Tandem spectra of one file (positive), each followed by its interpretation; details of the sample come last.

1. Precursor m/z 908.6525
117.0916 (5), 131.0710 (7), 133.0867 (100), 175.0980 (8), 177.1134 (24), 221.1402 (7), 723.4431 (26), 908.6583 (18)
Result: Unknown. It comes off at 640 s.

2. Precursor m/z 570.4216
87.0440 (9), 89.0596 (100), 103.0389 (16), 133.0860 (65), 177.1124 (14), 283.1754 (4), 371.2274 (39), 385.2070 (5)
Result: C28H60NO10+; most likely C28H56O10 as [M+NH4]+. No structure assigned. Confidence 0.98. It comes off at 645 s.
Peak assignments: 385.2070 C16H33O10+; 371.2274 C16H35O9+; 283.1754 C12H27O7+; 177.1124 C8H17O4+; 133.0860 C6H13O3+; 103.0389 C4H7O3+; 89.0596 C4H9O2+; 87.0440 C4H7O2+

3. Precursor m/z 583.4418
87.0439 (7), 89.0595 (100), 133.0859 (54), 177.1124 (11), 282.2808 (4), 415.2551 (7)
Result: Polidocanol, CCCCCCCCCCCCOCCOCCOCCOCCOCCOCCOCCOCCOCCO or a close isomer (C30H62O10, [M+H]+). Confidence 0.93. It comes off at 649 s.
Possible structures for C30H62O10 [M+H]+ (probability): Polidocanol, CCCCCCCCCCCCOCCOCCOCCOCCOCCOCCOCCOCCOCCO, p=0.93; not listed, p=0.07
Peak assignments: 177.1124 C8H17O4+; 133.0859 C6H13O3+; 89.0595 C4H9O2+; 87.0439 C4H7O2+

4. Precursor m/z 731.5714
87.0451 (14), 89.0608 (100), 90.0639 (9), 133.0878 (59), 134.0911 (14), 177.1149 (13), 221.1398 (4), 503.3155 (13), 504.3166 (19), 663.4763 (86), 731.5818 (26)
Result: Unknown. It comes off at 664 s.

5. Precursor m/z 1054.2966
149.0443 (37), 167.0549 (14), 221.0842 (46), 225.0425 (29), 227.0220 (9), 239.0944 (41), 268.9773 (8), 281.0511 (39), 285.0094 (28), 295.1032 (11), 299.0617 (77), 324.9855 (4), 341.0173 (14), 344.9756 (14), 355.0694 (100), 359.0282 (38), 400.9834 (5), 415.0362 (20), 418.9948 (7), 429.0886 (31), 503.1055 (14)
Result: No annotation. It comes off at 669 s.

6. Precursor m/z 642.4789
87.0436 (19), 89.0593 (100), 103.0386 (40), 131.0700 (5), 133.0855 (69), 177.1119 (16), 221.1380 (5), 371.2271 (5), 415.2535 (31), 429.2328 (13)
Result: C32H68NO11+; most likely C32H64O11 as [M+NH4]+. No structure assigned. Confidence 0.99. It comes off at 674 s.
Possible structures for C32H64O11 [M+NH4]+ (probability): CCCCCCCCCCCCCCOC(=O)COCCOCCOCCOCCOCCOCCOCCOCCO (in silico), p=0.10; CCCCCCCCCCOCCOCCOCCOCCOCCOCCOCCOCCOCC(=O)OC(C)(C)C, p=0.04; not listed, p=0.86
Peak assignments: 429.2328 C18H37O11+; 415.2535 C18H39O10+; 371.2271 C16H35O9+; 221.1380 C10H21O5+; 177.1119 C8H17O4+; 133.0855 C6H13O3+; 131.0700 C6H11O3+; 103.0386 C4H7O3+; 89.0593 C4H9O2+; 87.0436 C4H7O2+

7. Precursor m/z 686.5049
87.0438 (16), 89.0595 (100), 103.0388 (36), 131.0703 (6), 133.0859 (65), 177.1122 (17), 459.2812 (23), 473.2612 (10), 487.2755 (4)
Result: C34H72NO12+; most likely C34H68O12 as [M+NH4]+. No structure assigned. Confidence 0.98. It comes off at 675 s.
Possible structures for C34H68O12 [M+NH4]+ (probability): CCCCCCCCCCCCCC(=O)OCCOCCOCCOCCOCCOCCOCCOCCOCCOCCO, p=0.48; CCCCCCCCCCCCCCOCCOCCOCCOCCOCCOCCOCCOCCOCCOCC(=O)O, p=0.03; not listed, p=0.49
Peak assignments: 487.2755 C21H43O12+; 459.2812 C20H43O11+; 177.1122 C8H17O4+; 133.0859 C6H13O3+; 131.0703 C6H11O3+; 103.0388 C4H7O3+; 89.0595 C4H9O2+; 87.0438 C4H7O2+

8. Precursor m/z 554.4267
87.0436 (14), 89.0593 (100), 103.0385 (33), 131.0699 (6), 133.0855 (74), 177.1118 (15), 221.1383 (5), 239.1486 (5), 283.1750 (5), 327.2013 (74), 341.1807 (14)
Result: C28H60NO9+; most likely C28H56O9 as [M+NH4]+. No structure assigned. Confidence 0.95. It comes off at 675 s.
Peak assignments: 341.1807 C14H29O9+; 327.2013 C14H31O8+; 283.1750 C12H27O7+; 239.1486 C10H23O6+; 221.1383 C10H21O5+; 177.1118 C8H17O4+; 133.0855 C6H13O3+; 131.0699 C6H11O3+; 103.0385 C4H7O3+; 89.0593 C4H9O2+; 87.0436 C4H7O2+

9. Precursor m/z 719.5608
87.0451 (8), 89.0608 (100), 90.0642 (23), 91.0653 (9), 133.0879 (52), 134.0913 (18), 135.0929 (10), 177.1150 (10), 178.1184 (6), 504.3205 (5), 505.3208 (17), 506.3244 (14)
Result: Unassigned. It comes off at 680 s.

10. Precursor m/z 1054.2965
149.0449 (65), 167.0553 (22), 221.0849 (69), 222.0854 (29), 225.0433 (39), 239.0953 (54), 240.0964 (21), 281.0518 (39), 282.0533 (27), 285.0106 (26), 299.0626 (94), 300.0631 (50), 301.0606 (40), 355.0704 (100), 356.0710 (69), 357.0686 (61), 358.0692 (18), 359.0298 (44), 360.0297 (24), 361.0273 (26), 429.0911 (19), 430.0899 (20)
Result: Unknown. It comes off at 686 s.

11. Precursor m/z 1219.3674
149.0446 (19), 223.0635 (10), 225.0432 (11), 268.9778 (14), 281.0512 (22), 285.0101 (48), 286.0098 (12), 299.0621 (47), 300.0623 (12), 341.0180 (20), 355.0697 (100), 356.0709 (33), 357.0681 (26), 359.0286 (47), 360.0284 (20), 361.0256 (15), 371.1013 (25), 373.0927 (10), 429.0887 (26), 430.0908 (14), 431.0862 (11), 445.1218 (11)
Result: Not annotated. It comes off at 689 s.

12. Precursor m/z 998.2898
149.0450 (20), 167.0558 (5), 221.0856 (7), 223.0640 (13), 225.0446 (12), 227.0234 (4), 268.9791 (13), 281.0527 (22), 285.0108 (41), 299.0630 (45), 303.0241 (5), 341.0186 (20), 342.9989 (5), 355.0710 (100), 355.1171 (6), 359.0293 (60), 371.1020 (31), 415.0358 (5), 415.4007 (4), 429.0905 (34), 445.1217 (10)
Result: Unknown. It comes off at 689 s.

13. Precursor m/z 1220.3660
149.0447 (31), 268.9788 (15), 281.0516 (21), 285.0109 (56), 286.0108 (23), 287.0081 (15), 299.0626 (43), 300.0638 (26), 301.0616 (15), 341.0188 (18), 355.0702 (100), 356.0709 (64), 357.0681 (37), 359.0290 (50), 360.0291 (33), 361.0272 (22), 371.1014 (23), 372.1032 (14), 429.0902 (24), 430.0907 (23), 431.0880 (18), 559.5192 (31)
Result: No confident match or formula. It comes off at 694 s.

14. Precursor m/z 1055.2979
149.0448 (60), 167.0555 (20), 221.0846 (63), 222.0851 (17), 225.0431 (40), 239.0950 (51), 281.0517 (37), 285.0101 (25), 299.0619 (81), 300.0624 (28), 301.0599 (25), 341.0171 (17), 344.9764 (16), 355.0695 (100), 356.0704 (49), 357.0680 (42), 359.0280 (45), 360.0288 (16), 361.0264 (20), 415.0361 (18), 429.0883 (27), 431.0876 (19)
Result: Unassigned. It comes off at 699 s.

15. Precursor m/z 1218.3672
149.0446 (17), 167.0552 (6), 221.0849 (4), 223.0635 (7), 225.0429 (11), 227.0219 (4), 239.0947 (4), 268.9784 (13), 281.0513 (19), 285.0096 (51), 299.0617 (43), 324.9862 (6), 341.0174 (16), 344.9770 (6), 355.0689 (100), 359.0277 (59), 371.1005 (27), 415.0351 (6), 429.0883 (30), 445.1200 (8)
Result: Unassigned. It comes off at 704 s.

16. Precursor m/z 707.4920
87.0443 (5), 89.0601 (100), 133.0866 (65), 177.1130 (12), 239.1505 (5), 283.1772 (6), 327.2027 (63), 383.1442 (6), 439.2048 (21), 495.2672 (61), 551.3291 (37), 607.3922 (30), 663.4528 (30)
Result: Not annotated. It comes off at 706 s.

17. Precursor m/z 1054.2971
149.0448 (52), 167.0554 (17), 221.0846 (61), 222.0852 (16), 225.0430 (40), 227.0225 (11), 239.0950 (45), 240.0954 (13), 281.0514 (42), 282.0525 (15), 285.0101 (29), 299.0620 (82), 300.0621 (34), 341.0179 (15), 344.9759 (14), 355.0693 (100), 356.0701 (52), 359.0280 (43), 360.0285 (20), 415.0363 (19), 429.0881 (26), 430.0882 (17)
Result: No confident match or formula. It comes off at 709 s.

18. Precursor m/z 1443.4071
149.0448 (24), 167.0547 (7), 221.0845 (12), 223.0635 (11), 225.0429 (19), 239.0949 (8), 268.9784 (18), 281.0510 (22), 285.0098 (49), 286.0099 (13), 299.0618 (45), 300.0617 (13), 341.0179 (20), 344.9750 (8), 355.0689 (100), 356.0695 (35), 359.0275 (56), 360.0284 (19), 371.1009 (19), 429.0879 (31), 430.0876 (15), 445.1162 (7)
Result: No confident match or formula. It comes off at 711 s.

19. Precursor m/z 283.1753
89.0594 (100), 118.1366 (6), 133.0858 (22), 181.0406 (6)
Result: Ion formula C12H27O7+; adduct and structure open. May be an in-source fragment. Confidence 1.00. It comes off at 713 s.
Peak assignments: 133.0858 C6H13O3+; 89.0594 C4H9O2+

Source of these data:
Organism or sample type: Amycolatopsis japonicum
Instrument: Orbitrap ID-X
Preparation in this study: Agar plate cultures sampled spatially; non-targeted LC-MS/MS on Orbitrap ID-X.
Sample: setting: agar plate
Dataset: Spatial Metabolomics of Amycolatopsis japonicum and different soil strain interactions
